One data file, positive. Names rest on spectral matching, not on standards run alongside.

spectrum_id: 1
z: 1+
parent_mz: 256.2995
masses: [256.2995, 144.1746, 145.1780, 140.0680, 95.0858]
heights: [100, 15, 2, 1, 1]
assignment: ["precursor", "C9H22N+ loss of C8H16", null, null, null]
Interpretation: Composition C17H38N+; not identified further. Likely class: Organonitrogen compounds. RT = 286 s

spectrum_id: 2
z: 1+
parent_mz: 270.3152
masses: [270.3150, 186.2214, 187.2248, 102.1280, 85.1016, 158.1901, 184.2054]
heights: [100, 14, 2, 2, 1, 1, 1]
assignment: ["precursor", "C12H28N+ loss of C6H12", null, "C6H16N+ loss of C12H24", "C6H13+ loss of C12H27N", "C10H24N+ loss of C8H16", null]
Interpretation: Composition C18H40N+; not identified further. Likely class: Organonitrogen compounds. RT = 298 s

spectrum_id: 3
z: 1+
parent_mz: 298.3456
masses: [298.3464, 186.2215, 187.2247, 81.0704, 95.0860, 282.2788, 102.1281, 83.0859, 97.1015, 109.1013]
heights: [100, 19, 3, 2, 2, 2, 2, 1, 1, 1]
assignment: ["precursor", "C12H28N+ loss of C8H16", null, null, null, null, "C6H16N+ loss of C14H28", "C6H11+", "C7H13+", null]
Interpretation: Composition C20H44N+; not identified further. Likely class: Organonitrogen compounds. RT = 303 s

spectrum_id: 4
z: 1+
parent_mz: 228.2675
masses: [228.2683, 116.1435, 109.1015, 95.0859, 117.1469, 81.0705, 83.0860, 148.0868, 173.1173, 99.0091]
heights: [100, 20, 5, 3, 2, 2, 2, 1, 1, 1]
assignment: ["precursor", "C7H18N+ loss of C8H16", null, null, null, null, "C6H11+ loss of C9H23N", null, null, null]
Interpretation: Composition C15H34N+; not identified further. Likely class: Organonitrogen compounds. RT = 305 s

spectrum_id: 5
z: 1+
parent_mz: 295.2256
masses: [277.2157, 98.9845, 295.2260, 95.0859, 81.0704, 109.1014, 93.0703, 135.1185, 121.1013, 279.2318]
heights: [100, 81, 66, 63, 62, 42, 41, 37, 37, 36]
assignment: ["C18H29O2+ loss of H2O", null, "precursor", "C7H11+", "C6H9+", "C8H13+ loss of C10H18O3", "C7H9+", "C10H15+ loss of C8H16O3", "C9H13+ loss of C9H18O3", null]
Interpretation: Composition C18H31O3+; not identified further. RT = 305 s

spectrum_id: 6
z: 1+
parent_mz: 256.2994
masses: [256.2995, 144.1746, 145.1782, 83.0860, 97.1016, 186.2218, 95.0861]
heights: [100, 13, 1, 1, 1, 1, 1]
assignment: ["precursor", "C9H22N+ loss of C8H16", null, "C6H11+ loss of C11H27N", "C7H13+ loss of C10H25N", "C12H28N+ loss of C5H10", null]
Interpretation: Composition C17H38N+; not identified further. Likely class: Organonitrogen compounds. RT = 308 s

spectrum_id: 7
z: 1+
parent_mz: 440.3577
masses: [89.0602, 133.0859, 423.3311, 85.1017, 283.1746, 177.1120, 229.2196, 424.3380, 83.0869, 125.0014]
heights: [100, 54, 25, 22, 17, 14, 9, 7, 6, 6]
assignment: ["C4H9O2+", "C6H13O3+", "C22H47O7+ loss of NH3", "C6H13+", "C12H27O7+ loss of C10H23N", "C8H17O4+", null, null, "C6H11+", null]
Interpretation: Ion C22H50NO7+, likely [M+NH4]+ of C22H46O7; structure open. Likely class: Organooxygen compounds. RT = 312 s.
Structure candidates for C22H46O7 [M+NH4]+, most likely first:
0.45 CCCCCCCCCCOCCOCCOCCOCCOCCOCCO
0.06 CC(C)CCCCCCCOCCOCCOCCOCCOCCOCCO
0.49 something else

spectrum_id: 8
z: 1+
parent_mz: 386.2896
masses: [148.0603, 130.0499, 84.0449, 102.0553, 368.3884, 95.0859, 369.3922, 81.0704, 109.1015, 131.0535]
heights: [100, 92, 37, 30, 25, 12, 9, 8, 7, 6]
assignment: ["C5H10NO4+", "C5H8NO3+", "C4H6NO+", "C4H8NO2+", null, "C7H11+", null, "C6H9+", "C8H13+", null]
Interpretation: Level 2: C21H39NO5 | [M+H]+ | CCCCCCCCCCCCCCCC(=O)NC(CCC(=O)O)C(=O)O The spectrum does not place double bonds or branches. RT = 325 s

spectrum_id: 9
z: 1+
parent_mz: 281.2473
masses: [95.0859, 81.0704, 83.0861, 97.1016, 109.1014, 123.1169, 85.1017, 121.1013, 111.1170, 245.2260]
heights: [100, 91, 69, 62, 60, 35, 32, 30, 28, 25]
assignment: ["C7H11+ loss of C11H22O2", "C6H9+", "C6H11+ loss of C12H22O2", "C7H13+ loss of C11H20O2", "C8H13+ loss of C10H20O2", "C9H15+ loss of C9H18O2", "C6H13+ loss of C12H20O2", "C9H13+ loss of C9H20O2", "C8H15+ loss of C10H18O2", "C18H29+ loss of 2 H2O"]
Interpretation: Composition C18H33O2+; not identified further. Likely class: Fatty Acyls. RT = 329 s

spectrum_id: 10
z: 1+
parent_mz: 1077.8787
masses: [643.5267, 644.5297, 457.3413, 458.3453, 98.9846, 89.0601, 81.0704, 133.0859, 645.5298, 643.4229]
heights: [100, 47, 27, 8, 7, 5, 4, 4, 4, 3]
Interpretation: Unknown. RT = 349 s

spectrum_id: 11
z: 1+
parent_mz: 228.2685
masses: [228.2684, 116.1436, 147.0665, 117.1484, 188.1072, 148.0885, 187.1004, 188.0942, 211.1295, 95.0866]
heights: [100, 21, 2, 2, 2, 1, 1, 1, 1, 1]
assignment: ["precursor", "C7H18N+ loss of C8H16", null, null, null, null, null, null, null, null]
Interpretation: Composition C15H34N+; not identified further. Likely class: Organonitrogen compounds. RT = 395 s

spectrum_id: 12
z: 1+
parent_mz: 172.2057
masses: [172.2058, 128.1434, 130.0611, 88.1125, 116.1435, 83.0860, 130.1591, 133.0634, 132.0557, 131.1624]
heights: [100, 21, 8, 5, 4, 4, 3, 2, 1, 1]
assignment: ["precursor", "C8H18N+ loss of C3H8", null, "C5H14N+ loss of C6H12", "C7H18N+ loss of C4H8", "C6H11+ loss of C5H15N", "C8H20N+ loss of C3H6", null, null, null]
Interpretation: Ion C11H26N+, likely [M+H]+ of C11H25N; structure open. Likely class: Organonitrogen compounds. RT = 411 s

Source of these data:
Instrument: Q Exactive
Study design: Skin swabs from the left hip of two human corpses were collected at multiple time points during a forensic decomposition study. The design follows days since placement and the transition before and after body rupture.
Run type: blank
Study: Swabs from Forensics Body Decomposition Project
Keywords: Corpse, Swab, Decomposition
